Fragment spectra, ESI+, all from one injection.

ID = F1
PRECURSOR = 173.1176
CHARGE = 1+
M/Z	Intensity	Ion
55.055	4
59.050	7	C3H7O+
67.055	72	C5H7+
68.058	4
71.050	4
81.070	8	C6H9+ (loss of C3H8O3)
83.086	8	C6H11+ (loss of C3H6O3)
95.086	6	C7H11+ (loss of C2H6O3)
109.101	100	C8H13+ (loss of CH2O2 + H2O)
110.105	8
111.080	4
119.086	6	C9H11+ (loss of 3 H2O)
122.019	12
130.061	9
132.004	4
150.014	22
155.107	4	C9H15O2+ (loss of H2O)
173.118	12	C9H17O3+ (precursor)
-> Ion formula C9H17O3+; adduct and structure open. Confidence 1.00. Retention time: 191 s.

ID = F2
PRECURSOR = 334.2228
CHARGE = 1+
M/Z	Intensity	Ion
55.055	16	C4H7+
67.055	16	C5H7+
69.070	17	C5H9+
81.070	19	C6H9+
83.086	52	C6H11+
95.086	22	C7H11+
97.065	19	C6H9O+
97.101	23	C7H13+
109.101	18	C8H13+
111.081	43	C7H11O+
125.096	33	C8H13O+
129.091	83	C7H13O2+
149.060	70	C9H9O2+
150.063	57
157.086	27	C8H13O3+
175.097	100	C8H15O4+
189.112	36	C9H17O4+
299.185	18	C16H27O5+ (loss of H2O + NH3)
-> C16H32NO6+; most likely C16H28O6 as [M+NH4]+. No structure assigned. Confidence 0.96. Retention time: 192 s.

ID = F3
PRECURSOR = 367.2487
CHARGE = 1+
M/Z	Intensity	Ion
67.055	18	C5H7+
79.054	15	C6H7+
81.070	18	C6H9+
93.070	15	C7H9+
105.070	15	C8H9+
107.049	22	C7H7O+
107.086	26	C8H11+
119.086	15	C9H11+
125.096	16	C8H13O+
133.101	18	C10H13+
137.096	15	C9H13O+
147.117	17	C11H15+
149.096	29	C10H13O+
163.112	14	C11H15O+
191.143	13	C13H19O+
275.200	100	C18H27O2+ (loss of C3H8O3)
276.204	20
349.237	24	C21H33O4+ (loss of H2O)
-> Ion formula C21H35O5+; adduct and structure open. Confidence 1.00. Retention time: 195 s.

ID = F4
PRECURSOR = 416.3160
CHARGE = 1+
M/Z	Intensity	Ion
76.040	100	C2H6NO2+
81.070	18	C6H9+
85.065	24	C5H9O+
93.070	12	C7H9+
95.086	15	C7H11+
99.044	25	C5H7O2+
107.086	15	C8H11+
109.101	13	C8H13+
121.101	11	C9H13+
133.101	15	C10H13+
135.117	14	C10H15+
147.117	12	C11H15+
193.122	17	C12H17O2+
211.133	23	C12H19O3+
213.164	11	C16H21+
323.273	28	C24H35+ (loss of C2H7NO3)
341.285	16	C24H37O+ (loss of C2H5NO2)
416.317	23	C26H42NO3+ (precursor)
-> Ion formula C26H42NO3+; adduct and structure open. Class: Steroids and steroid derivatives. Confidence 1.00. Retention time: 196 s.

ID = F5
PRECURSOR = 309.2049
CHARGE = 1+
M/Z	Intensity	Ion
57.033	14	C3H5O+
67.054	16	C5H7+
79.055	14	C6H7+
81.070	26	C6H9+
93.070	15	C7H9+
97.101	17	C7H13+
107.086	18	C8H11+
109.065	14	C7H9O+
119.086	24	C9H11+
123.081	20	C8H11O+
125.096	20	C8H13O+
145.101	15	C11H13+
147.081	17	C10H11O+
193.123	42	C12H17O2+
273.185	33
291.195	72	C18H27O3+ (loss of H2O)
292.198	17
309.203	100	C18H29O4+ (precursor)
-> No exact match. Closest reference: FA 18:3;O2 ([M+H-H2O]+ 293.2111), shifted by +15.9949 (+O). Ion formula C18H29O4+. The link is tentative. Retention time: 196 s.

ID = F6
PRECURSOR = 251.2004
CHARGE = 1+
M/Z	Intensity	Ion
67.055	56	C5H7+
69.070	26	C5H9+
71.050	36	C4H7O+
81.070	95	C6H9+
93.070	45	C7H9+
95.086	100	C7H11+
104.107	29
107.086	35	C8H11+
109.101	56	C8H13+
119.086	26	C9H11+
121.101	37	C9H13+
135.117	29	C10H15+
136.076	24
147.117	31	C11H15+
206.154	40
224.165	48
233.190	29	C16H25O+ (loss of H2O)
251.201	96	C16H27O2+ (precursor)
-> Ion formula C16H27O2+; adduct and structure open. Confidence 1.00. Retention time: 197 s.

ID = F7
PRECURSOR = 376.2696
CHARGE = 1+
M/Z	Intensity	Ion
81.070	43	C6H9+
93.070	33	C7H9+
95.086	49	C7H11+
97.101	29	C7H13+
99.081	34	C6H11O+
107.086	37	C8H11+
109.101	44	C8H13+
121.101	25	C9H13+
125.096	61	C8H13O+
133.101	27	C10H13+
141.091	100	C8H13O2+
149.060	41	C9H9O2+
171.102	29	C9H15O3+
173.118	26	C9H17O3+
189.112	60	C9H17O4+
227.128	33
277.216	64	C18H29O2+ (loss of CH9NO4)
295.226	30	C18H31O3+ (loss of CH7NO3)
-> Ion formula C19H38NO6+; adduct and structure open. Another ion of the same compound would help confirm this. Confidence 0.94. Retention time: 197 s.

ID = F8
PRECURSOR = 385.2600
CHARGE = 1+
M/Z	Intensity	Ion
67.055	58	C5H7+
71.086	65	C5H11+
81.070	81	C6H9+
83.086	64	C6H11+
93.070	60	C7H9+
95.086	93	C7H11+
99.081	69	C6H11O+
107.086	49	C8H11+
109.101	76	C8H13+
125.096	50	C8H13O+
133.102	64	C10H13+
137.096	61	C9H13O+
151.112	61	C10H15O+
161.096	54	C11H13O+
177.128	61	C12H17O+
275.200	86	C18H27O2+
293.211	69	C18H29O3+ (loss of C3H8O3)
385.257	100	C21H37O6+ (precursor)
-> Ion formula C21H37O6+; adduct and structure open. Confidence 0.99. Retention time: 198 s.

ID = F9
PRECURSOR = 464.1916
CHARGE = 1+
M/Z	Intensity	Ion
89.060	21	C4H9O2+
105.034	11	C7H5O+
149.024	49	C8H5O3+
149.060	100	C9H9O2+
150.027	4
150.063	9
193.086	22	C11H13O3+
-> C23H30NO9+; most likely C23H26O9 as [M+NH4]+. No structure assigned. Class: Benzene and substituted derivatives. Confidence 0.99. Retention time: 198 s.
Possible structures for C23H26O9 [M+NH4]+ (probability): O=C(OCCOCCOC(=O)c1ccccc1C(=O)OCCOCCO)c1ccccc1 (in silico) 0.23; not listed 0.77

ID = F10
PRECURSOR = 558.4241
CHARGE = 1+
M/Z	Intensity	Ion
57.034	7	C3H5O+
59.050	100	C3H7O+
89.060	3
99.081	3
107.086	3
113.060	4
115.076	5	C6H11O2+
117.091	40	C6H13O2+
125.096	6	C8H13O+
143.107	4	C8H15O2+
175.133	15	C9H19O3+
197.154	8	C12H21O2+
233.175	5	C12H25O4+
-> [M+NH4]+ of C27H56O10: PPG (9), CC(O)COC(C)COC(C)COC(C)COC(C)COC(C)COC(C)COC(C)COC(C)CO. Class: Organooxygen compounds. Confidence 0.91. Retention time: 200 s.
Possible structures for C27H56O10 [M+NH4]+ (probability): PPG (9), CC(O)COC(C)COC(C)COC(C)COC(C)COC(C)COC(C)COC(C)COC(C)CO 0.91; not listed 0.09

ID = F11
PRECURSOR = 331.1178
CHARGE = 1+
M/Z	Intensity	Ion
67.055	3
81.070	5	C6H9+
95.086	7	C7H11+
97.101	6	C7H13+
105.034	11	C7H5O+
107.086	4	C8H11+
113.096	5	C7H13O+
121.029	34	C7H5O2+
121.101	5	C9H13+
125.096	9	C8H13O+
143.107	5
149.060	100	C9H9O2+
150.063	6
165.055	89	C9H9O3+
166.058	9
189.112	9
277.216	6
295.226	4
-> C18H19O6+; most likely C18H18O6 as [M+H]+. No structure assigned. Class: Benzene and substituted derivatives. Confidence 0.98. Retention time: 200 s.
Possible structures for C18H18O6 [M+H]+ (probability): O=C(OCCOCCOC(=O)c1ccc(O)cc1)c1ccccc1 (in silico) 0.15; O=C(OCCOCCOC(=O)c1ccccc1O)c1ccccc1 (in silico) 0.03; not listed 0.82

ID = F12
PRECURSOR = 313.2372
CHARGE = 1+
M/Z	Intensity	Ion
55.055	21	C4H7+
67.055	26	C5H7+
69.070	14	C5H9+
79.055	18	C6H7+
81.070	38	C6H9+
83.086	31	C6H11+
93.070	25	C7H9+
95.086	33	C7H11+
97.101	83	C7H13+
107.086	33	C8H11+
109.101	26	C8H13+
121.101	25	C9H13+
125.096	100	C8H13O+
135.117	19	C10H15+
171.102	13
189.112	83	C9H17O4+
277.216	40	C18H29O2+ (loss of 2 H2O)
295.226	22	C18H31O3+ (loss of H2O)
-> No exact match. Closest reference: FA 18:2;O ([M+H]+ 297.2424), shifted by +15.9949 (+O). That gives C18H32O4 ([M+H]+). The formula is firmer than the structure. Retention time: 201 s.

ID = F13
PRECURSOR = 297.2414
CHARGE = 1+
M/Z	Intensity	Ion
57.070	28	C4H9+
67.055	74	C5H7+
69.070	22	C5H9+
71.086	25	C5H11+
81.070	100	C6H9+
83.086	21	C6H11+
93.070	28	C7H9+
95.086	100	C7H11+
97.101	19	C7H13+
99.081	21	C6H11O+
107.086	25	C8H11+
109.101	57	C8H13+
121.101	31	C9H13+
123.117	33	C9H15+
125.096	19	C8H13O+
135.117	27	C10H15+
279.196	70
279.232	67	C18H31O2+ (loss of H2O)
-> C18H33O3+; most likely C18H32O3 as [M+H]+. No structure assigned. Confidence 0.76. Retention time: 203 s.

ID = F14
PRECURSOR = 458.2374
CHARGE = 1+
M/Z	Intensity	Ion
59.050	29	C3H7O+
81.070	4
89.060	7	C4H9O2+
95.086	4	C7H11+
105.034	17	C7H5O+
107.086	5	C8H11+
115.039	8	C5H7O3+
117.091	12	C6H13O2+
125.096	5	C8H13O+
127.075	5	C7H11O2+
149.060	100	C9H9O2+
150.063	9
159.066	6	C7H11O4+
163.076	35	C10H11O2+
173.081	18	C8H13O4+
193.086	16	C11H13O3+
227.128	5	C12H19O4+
365.160	4	C19H25O7+ (loss of C3H11NO2)
-> C22H36NO9+; most likely C22H32O9 as [M+NH4]+. No structure assigned. Class: Benzene and substituted derivatives. Confidence 0.96. Retention time: 205 s.

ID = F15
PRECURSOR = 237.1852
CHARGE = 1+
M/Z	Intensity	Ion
69.034	15	C4H5O+
71.050	41	C4H7O+
81.070	30	C6H9+
93.070	14	C7H9+
95.086	18	C7H11+
99.081	15	C6H11O+
105.070	14	C8H9+
107.086	22	C8H11+
109.065	23	C7H9O+
109.101	21	C8H13+
123.117	14	C9H15+
127.112	77	C8H15O+
133.101	40	C10H13+
143.107	17	C8H15O2+ (loss of C7H10)
145.101	25
151.112	100	C10H15O+ (loss of C5H10O)
155.107	29	C9H15O2+ (loss of C6H10)
237.185	16	C15H25O2+ (precursor)
-> Ion formula C15H25O2+; adduct and structure open. Confidence 1.00. Retention time: 206 s.

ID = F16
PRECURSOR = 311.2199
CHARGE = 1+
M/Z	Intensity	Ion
55.055	24	C4H7+
57.070	44	C4H9+
67.055	38	C5H7+
79.055	25	C6H7+
81.070	46	C6H9+
83.086	25	C6H11+
85.065	33	C5H9O+
93.070	44	C7H9+
95.086	39	C7H11+
97.101	35	C7H13+
107.086	36	C8H11+
109.101	50	C8H13+
121.101	43	C9H13+
125.096	47	C8H13O+
133.101	23	C10H13+
149.096	34	C10H13O+
275.200	100	C18H27O2+ (loss of 2 H2O)
293.211	82	C18H29O3+ (loss of H2O)
-> Ion formula C18H31O4+; adduct and structure open. Class: Fatty Acyls. Confidence 1.00. Retention time: 207 s.

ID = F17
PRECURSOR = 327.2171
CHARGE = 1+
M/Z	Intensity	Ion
67.055	30	C5H7+
71.086	30	C5H11+
81.070	36	C6H9+
93.070	49	C7H9+
95.086	60	C7H11+
99.044	45	C5H7O2+
99.081	32	C6H11O+
107.086	34	C8H11+
109.101	51	C8H13+
111.081	59	C7H11O+
119.086	31	C9H11+
137.096	45	C9H13O+
263.201	29	C17H27O2+ (loss of CH2O2 + H2O)
273.185	37	C18H25O2+ (loss of 3 H2O)
275.200	36
291.195	100	C18H27O3+ (loss of 2 H2O)
293.210	35
309.206	29	C18H29O4+ (loss of H2O)
-> Ion formula C18H31O5+; adduct and structure open. Confidence 1.00. Retention time: 207 s.

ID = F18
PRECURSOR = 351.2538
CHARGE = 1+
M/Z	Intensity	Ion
67.055	96	C5H7+
69.070	41	C5H9+
71.086	81	C5H11+
79.055	51	C6H7+
81.070	94	C6H9+
83.086	39	C6H11+
93.070	74	C7H9+
95.086	81	C7H11+
99.081	61	C6H11O+
105.070	37	C8H9+
107.086	57	C8H11+
109.101	56	C8H13+
119.086	52	C9H11+
121.101	35	C9H13+
147.117	38	C11H15+
161.133	43	C12H17+
277.216	53	C18H29O2+ (loss of C3H6O2)
351.254	100	C21H35O4+ (precursor)
-> Ion formula C21H35O4+; adduct and structure open. Confidence 1.00. Retention time: 207 s.

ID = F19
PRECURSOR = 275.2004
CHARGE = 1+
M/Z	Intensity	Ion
55.055	13	C4H7+
67.055	14	C5H7+
79.055	14	C6H7+
81.070	15	C6H9+
91.054	14	C7H7+
93.070	11	C7H9+
95.086	14	C7H11+
105.070	21	C8H9+
107.049	18	C7H7O+
107.086	16	C8H11+
109.101	10	C8H13+
119.086	17	C9H11+
121.101	10	C9H13+
133.101	20	C10H13+
147.117	20	C11H15+
149.096	24	C10H13O+
257.191	12	C18H25O+ (loss of H2O)
275.201	100	C18H27O2+ (precursor)
-> Ion formula C18H27O2+; adduct and structure open. Class: Fatty Acyls. May be an in-source fragment. Confidence 1.00. Retention time: 207 s.

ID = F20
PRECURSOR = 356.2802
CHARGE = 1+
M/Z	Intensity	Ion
67.055	18	C5H7+
71.086	22	C5H11+
81.070	28	C6H9+
83.086	18	C6H11+
85.029	100	C4H5O2+
93.070	28	C7H9+
95.086	25	C7H11+
97.101	19	C7H13+
99.081	18	C6H11O+
107.086	20	C8H11+
109.101	37	C8H13+
125.096	21	C8H13O+
151.112	27	C10H15O+
155.107	17	C9H15O2+
189.112	17	C9H17O4+
275.200	51	C18H27O2+ (loss of C2H11NO2)
293.211	41	C18H29O3+ (loss of C2H9NO)
356.282	21	C20H38NO4+ (precursor)
-> acylcarnitine; CAR 13:1; C20H37NO4; [M+H]+. Retention time: 208 s.

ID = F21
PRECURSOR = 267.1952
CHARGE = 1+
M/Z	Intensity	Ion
67.055	22	C5H7+
69.070	13	C5H9+
71.049	15	C4H7O+
79.055	12	C6H7+
81.070	32	C6H9+
82.989	12
93.070	21	C7H9+
95.086	28	C7H11+
107.086	18	C8H11+
109.065	27	C7H9O+
109.101	14	C8H13+
119.086	13	C9H11+
121.101	18	C9H13+
123.081	27	C8H11O+
133.101	13	C10H13+
249.185	96	C16H25O2+ (loss of H2O)
250.189	20
267.196	100	C16H27O3+ (precursor)
-> C16H27O3+; most likely C16H26O3 as [M+H]+. No structure assigned. Confidence 0.84. Retention time: 208 s.

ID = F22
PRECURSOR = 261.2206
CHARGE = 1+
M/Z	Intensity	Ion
67.055	12	C5H7+
69.070	21	C5H9+
81.070	17	C6H9+
93.070	11	C7H9+
95.086	18	C7H11+
107.086	9	C8H11+
109.101	10	C8H13+
121.101	16	C9H13+
133.101	8	C10H13+
135.117	13	C10H15+
145.101	10	C11H13+
147.117	14	C11H15+
159.117	8	C12H15+
161.133	9	C12H17+
163.112	36	C11H15O+ (loss of C7H14)
175.149	10	C13H19+ (loss of C5H10O)
243.211	27	C18H27+ (loss of H2O)
261.221	100	C18H29O+ (precursor)
-> Ion formula C18H29O+; adduct and structure open. Class: Fatty Acyls. Confidence 0.99. Retention time: 208 s.

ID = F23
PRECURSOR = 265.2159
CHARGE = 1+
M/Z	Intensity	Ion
67.055	93	C5H7+
69.070	12	C5H9+
71.086	10	C5H11+
81.070	100	C6H9+
89.024	12
93.070	16	C7H9+
95.086	71	C7H11+
107.086	15	C8H11+
109.101	43	C8H13+
121.101	12	C9H13+
123.117	57	C9H15+
133.102	10	C10H13+
135.081	12	C9H11O+
135.117	11	C10H15+
137.133	13	C10H17+
173.133	11
247.205	10	C17H27O+ (loss of H2O)
265.216	95	C17H29O2+ (precursor)
-> Ion formula C17H29O2+; adduct and structure open. Confidence 1.00. Retention time: 209 s.

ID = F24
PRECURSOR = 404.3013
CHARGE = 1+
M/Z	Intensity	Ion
67.055	35	C5H7+
71.086	10	C5H11+
81.070	22	C6H9+
93.070	18	C7H9+
95.086	15	C7H11+
107.086	13	C8H11+
109.101	56	C8H13+
119.086	11	C9H11+
121.101	10	C9H13+
149.133	10	C11H17+
155.107	17	C9H15O2+
173.118	27	C9H17O3+
227.128	14
229.144	100	C12H21O4+
230.147	13
269.175	25
277.216	18	C18H29O2+
351.253	22	C21H35O4+ (loss of 2 H2O + NH3)
-> C21H42NO6+; most likely C21H38O6 as [M+NH4]+. No structure assigned. Confidence 0.98. Retention time: 210 s.

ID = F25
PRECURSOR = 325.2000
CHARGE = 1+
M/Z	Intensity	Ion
67.055	20	C5H7+
81.070	28	C6H9+
93.070	26	C7H9+
95.086	26	C7H11+
97.065	18	C6H9O+
107.086	22	C8H11+
119.086	19	C9H11+
121.101	25	C9H13+
135.117	33	C10H15+
147.117	18	C11H15+
163.112	21	C11H15O+
179.107	21	C11H15O2+
193.123	100	C12H17O2+
215.180	22	C16H23+
233.190	21	C16H25O+ (loss of C2H4O4)
289.180	25	C18H25O3+ (loss of 2 H2O)
307.190	19	C18H27O4+ (loss of H2O)
325.199	38	C18H29O5+ (precursor)
-> Ion formula C18H29O5+; adduct and structure open. Confidence 0.93. Retention time: 212 s.

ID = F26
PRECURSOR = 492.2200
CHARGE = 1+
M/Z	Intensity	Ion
59.050	36	C3H7O+
105.034	12	C7H5O+
117.091	18	C6H13O2+
149.024	4
149.060	100	C9H9O2+
150.063	9
163.076	5	C10H11O2+
193.086	20	C11H13O3+
-> C25H34NO9+; most likely C25H30O9 as [M+NH4]+. No structure assigned. Class: Benzene and substituted derivatives. Confidence 0.97. Retention time: 216 s.

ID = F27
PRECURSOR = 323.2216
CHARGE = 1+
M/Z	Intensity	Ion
67.055	34	C5H7+
71.086	84	C5H11+
81.070	46	C6H9+
93.070	44	C7H9+
95.086	49	C7H11+
99.081	71	C6H11O+
107.086	34	C8H11+
109.101	37	C8H13+
119.086	34	C9H11+
125.096	48	C8H13O+
137.096	36	C9H13O+
151.112	38	C10H15O+
153.128	31	C10H17O+
207.138	81	C13H19O2+
277.216	55	C18H29O2+ (loss of CH2O2)
287.200	33	C19H27O2+ (loss of 2 H2O)
305.212	50	C19H29O3+ (loss of H2O)
323.220	100	C19H31O4+ (precursor)
-> Ion formula C19H31O4+; adduct and structure open. Confidence 0.99. Retention time: 216 s.

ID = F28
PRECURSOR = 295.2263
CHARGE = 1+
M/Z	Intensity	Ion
67.055	91	C5H7+
69.070	44	C5H9+
71.086	43	C5H11+
79.055	39	C6H7+
81.070	98	C6H9+
83.086	45	C6H11+
93.070	69	C7H9+
95.086	59	C7H11+
97.101	49	C7H13+
99.081	42	C6H11O+
107.086	50	C8H11+
109.101	50	C8H13+
119.086	35	C9H11+
121.101	40	C9H13+
125.096	46	C8H13O+
135.117	34	C10H15+
151.112	41	C10H15O+
277.216	100	C18H29O2+ (loss of H2O)
-> Ion formula C18H31O3+; adduct and structure open. Confidence 1.00. Retention time: 217 s.

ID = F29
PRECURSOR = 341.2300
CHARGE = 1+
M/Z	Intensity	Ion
67.055	39	C5H7+
71.086	100	C5H11+
81.070	51	C6H9+
93.070	45	C7H9+
95.086	65	C7H11+
99.081	87	C6H11O+
107.086	43	C8H11+
109.101	44	C8H13+
121.102	37	C9H13+
123.081	46	C8H11O+
125.096	64	C8H13O+
133.101	41	C10H13+
151.112	57	C10H15O+
167.107	35	C10H15O2+
249.185	39	C16H25O2+ (loss of C3H8O3)
277.215	39	C18H29O2+ (loss of CH2O2 + H2O)
305.210	50	C19H29O3+ (loss of 2 H2O)
323.223	57	C19H31O4+ (loss of H2O)
-> C19H33O5+; most likely C19H32O5 as [M+H]+. No structure assigned. Confidence 0.95. Retention time: 218 s.

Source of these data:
Species: Homo sapiens
Acquired on: Q Exactive
Sample: method: C18 reverse phase, positive ESI, Q Exactive; time: day 3; extract: ethanol-water (9:1); material: feces
